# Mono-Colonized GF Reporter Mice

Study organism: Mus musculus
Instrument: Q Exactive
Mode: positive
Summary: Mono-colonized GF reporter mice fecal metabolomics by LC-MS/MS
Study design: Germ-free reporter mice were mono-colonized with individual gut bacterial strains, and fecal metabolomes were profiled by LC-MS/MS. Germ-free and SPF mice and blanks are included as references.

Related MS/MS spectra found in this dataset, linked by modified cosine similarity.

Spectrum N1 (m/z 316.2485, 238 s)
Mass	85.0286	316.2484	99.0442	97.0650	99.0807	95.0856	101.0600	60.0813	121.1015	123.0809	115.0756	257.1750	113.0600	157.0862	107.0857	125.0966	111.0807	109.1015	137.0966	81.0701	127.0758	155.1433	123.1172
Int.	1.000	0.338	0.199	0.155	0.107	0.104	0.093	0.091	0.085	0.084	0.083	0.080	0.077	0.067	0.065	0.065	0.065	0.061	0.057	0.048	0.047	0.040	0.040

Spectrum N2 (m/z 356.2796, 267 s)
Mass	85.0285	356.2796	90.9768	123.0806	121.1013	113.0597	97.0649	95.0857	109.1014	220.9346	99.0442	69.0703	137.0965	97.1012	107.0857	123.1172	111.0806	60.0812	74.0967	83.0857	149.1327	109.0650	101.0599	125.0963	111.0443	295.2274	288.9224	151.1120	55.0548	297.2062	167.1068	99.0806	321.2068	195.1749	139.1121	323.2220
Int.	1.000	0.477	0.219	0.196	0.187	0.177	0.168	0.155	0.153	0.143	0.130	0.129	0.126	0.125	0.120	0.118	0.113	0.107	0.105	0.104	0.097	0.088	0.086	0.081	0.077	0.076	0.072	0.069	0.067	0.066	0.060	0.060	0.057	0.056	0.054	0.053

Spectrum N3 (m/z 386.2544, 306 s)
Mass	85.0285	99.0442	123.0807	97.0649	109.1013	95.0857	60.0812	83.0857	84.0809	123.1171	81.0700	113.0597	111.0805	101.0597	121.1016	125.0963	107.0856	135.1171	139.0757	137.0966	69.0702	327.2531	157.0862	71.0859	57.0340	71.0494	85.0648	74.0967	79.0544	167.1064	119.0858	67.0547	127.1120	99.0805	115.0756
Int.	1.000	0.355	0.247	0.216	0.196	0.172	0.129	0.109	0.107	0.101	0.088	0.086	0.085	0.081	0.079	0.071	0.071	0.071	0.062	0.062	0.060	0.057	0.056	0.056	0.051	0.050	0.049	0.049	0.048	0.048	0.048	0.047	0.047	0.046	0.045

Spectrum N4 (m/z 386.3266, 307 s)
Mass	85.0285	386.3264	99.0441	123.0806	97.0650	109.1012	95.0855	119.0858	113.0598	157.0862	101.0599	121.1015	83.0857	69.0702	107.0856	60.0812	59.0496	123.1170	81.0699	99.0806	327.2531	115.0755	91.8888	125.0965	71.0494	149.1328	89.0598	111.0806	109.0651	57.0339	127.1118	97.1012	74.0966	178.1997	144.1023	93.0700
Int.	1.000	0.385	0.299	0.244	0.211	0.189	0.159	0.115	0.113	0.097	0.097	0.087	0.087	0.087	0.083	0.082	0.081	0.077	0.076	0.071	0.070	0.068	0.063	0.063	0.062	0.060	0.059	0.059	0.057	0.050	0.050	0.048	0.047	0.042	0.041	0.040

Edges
N4 = N1 +C5H10 (70.0781)
N3 = N1 +C3H2O2 (70.0059)
N2 = N1 +C3H4 (40.0312)

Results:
N1: Level 3: CAR 10:0 | C17H33NO4 | [M+H]+.
N4: Level 3: CAR 15:0 | C22H43NO4 | [M+H]+.
N3: Fragments are those of a acylcarnitine. Mass fits CAR 13:2;O2, C20H35NO6, as [M+H]+.
N2: Fragments are those of a acylcarnitine. Mass fits CAR 13:1, C20H37NO4, as [M+H]+.
